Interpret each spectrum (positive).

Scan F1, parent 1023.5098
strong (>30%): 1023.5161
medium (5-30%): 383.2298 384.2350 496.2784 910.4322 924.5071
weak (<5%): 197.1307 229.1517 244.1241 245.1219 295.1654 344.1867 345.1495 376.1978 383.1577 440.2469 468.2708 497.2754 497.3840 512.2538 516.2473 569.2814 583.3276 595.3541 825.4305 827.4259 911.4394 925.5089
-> No confident match or formula. Observed at 436 s.

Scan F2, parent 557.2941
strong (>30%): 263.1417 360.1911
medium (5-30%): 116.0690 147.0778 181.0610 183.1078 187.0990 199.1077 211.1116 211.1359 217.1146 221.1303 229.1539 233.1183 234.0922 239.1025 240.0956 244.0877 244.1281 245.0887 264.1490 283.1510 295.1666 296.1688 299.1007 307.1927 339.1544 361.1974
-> Unknown. Observed at 448 s.

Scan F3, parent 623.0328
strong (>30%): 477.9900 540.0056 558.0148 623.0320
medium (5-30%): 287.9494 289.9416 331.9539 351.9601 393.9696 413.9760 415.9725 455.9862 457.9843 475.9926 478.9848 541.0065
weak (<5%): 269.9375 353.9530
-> No confident match or formula. Observed at 456 s.

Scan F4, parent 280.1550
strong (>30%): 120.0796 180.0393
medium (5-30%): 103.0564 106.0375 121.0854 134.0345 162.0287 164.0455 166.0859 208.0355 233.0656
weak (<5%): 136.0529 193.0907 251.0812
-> The ion is C15H22NO4+. Confidence 0.95. Observed at 464 s.
Assigned peaks: 120.0796: C8H10N+ | 166.0859: C9H12NO2+

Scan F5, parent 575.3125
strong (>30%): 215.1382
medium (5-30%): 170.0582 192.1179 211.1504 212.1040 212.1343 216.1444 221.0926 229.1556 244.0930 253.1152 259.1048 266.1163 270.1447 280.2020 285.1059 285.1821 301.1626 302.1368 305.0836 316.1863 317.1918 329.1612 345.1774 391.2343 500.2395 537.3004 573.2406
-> No confident match or formula. Observed at 465 s.

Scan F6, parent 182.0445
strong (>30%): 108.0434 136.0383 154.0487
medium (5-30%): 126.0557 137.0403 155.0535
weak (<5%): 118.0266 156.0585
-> Ion C8H8NO4+, likely [M+H]+ of C8H7NO4; structure open. Confidence 0.94. Observed at 465 s.
Assigned peaks: 108.0434: C6H6NO+ | 136.0383: C7H6NO2+ | 154.0487: C7H8NO3+

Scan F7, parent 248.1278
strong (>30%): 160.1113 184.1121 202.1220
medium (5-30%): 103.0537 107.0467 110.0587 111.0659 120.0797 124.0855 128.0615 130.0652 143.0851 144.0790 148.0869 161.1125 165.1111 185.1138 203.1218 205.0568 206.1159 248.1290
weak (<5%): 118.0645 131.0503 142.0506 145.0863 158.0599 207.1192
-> Ion C14H18NO3+, likely [M+H]+ of C14H17NO3; structure open. Confidence 0.96. Observed at 469 s.
Assigned peaks: 103.0537: C8H7+ | 110.0587: C6H8NO+ | 118.0645: C8H8N+ | 120.0797: C8H10N+ | 128.0615: C10H8+• | 130.0652: C9H8N+ | 143.0851: C11H11+ | 158.0599: C10H8NO+ | 160.1113: C11H14N+ | 184.1121: C13H14N+ | 202.1220: C13H16NO+ | 206.1159: C12H16NO2+ | 248.1290: precursor
Structure candidates for C14H17NO3 [M+H]+, most likely first: 2-(4-oxopent-2-en-2-ylamino)-3-phenylpropanoic acid, CC(=O)C=C(C)NC(Cc1ccccc1)C(=O)O 45% | not listed 55%

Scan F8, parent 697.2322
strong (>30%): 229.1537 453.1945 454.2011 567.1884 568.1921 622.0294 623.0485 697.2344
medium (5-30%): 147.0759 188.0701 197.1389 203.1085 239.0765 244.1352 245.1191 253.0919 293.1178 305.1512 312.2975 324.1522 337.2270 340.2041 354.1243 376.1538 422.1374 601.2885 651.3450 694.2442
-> No confident match or formula. Observed at 494 s.

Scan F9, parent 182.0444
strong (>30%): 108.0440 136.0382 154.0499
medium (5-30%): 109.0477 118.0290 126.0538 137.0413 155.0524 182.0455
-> Ion C8H8NO4+, likely [M+H]+ of C8H7NO4; structure open. Confidence 0.94. Observed at 497 s.
Assigned peaks: 108.0440: C6H6NO+ | 118.0290: C7H4NO+ | 126.0538: C6H8NO2+ | 136.0382: C7H6NO2+ | 154.0499: C7H8NO3+ | 182.0455: precursor

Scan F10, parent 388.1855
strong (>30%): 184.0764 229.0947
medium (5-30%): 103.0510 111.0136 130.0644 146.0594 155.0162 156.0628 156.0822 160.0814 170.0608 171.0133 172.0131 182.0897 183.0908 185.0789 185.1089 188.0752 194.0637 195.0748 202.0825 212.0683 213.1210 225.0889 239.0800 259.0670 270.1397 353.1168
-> No annotation. Observed at 510 s.

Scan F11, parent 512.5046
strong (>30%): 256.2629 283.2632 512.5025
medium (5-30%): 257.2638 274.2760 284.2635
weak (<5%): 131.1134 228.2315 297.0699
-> The ion is C32H66NO3+. Confidence 0.99. Observed at 553 s.
Assigned peaks: 228.2315: C14H30NO+ | 256.2629: C16H34NO+ | 283.2632: C18H35O2+ | 512.5025: precursor

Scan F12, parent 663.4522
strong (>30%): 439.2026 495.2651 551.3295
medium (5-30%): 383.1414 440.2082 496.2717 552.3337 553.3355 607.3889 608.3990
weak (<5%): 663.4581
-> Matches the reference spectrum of Tris(2,4-di-tert-butylphenyl)phosphate. Formula C42H63O4P, ion [M+H]+, structure CC(C)(C)c1ccc(OP(=O)(Oc2ccc(C(C)(C)C)cc2C(C)(C)C)Oc2ccc(C(C)(C)C)cc2C(C)(C)C)c(C(C)(C)C)c1. Observed at 581 s.
Assigned peaks: 439.2026: C26H32O4P+ | 495.2651: C30H40O4P+ | 496.2717: C30H41O4P+• | 607.3889: C38H56O4P+ | 663.4581: precursor

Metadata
Organism or sample type: Cutibacterium acnes
Mass spectrometer: maXis
Preparation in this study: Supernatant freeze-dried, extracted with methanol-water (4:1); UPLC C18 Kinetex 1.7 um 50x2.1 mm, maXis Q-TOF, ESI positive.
Time: day 8
Strain: KPA171202
Extract: methanol-water (4:1)
Material: culture supernatant
Medium: BHI broth, anaerobic
Treatment: monoculture
Study: C.acnes and S.aureus BHI coculture
Accession: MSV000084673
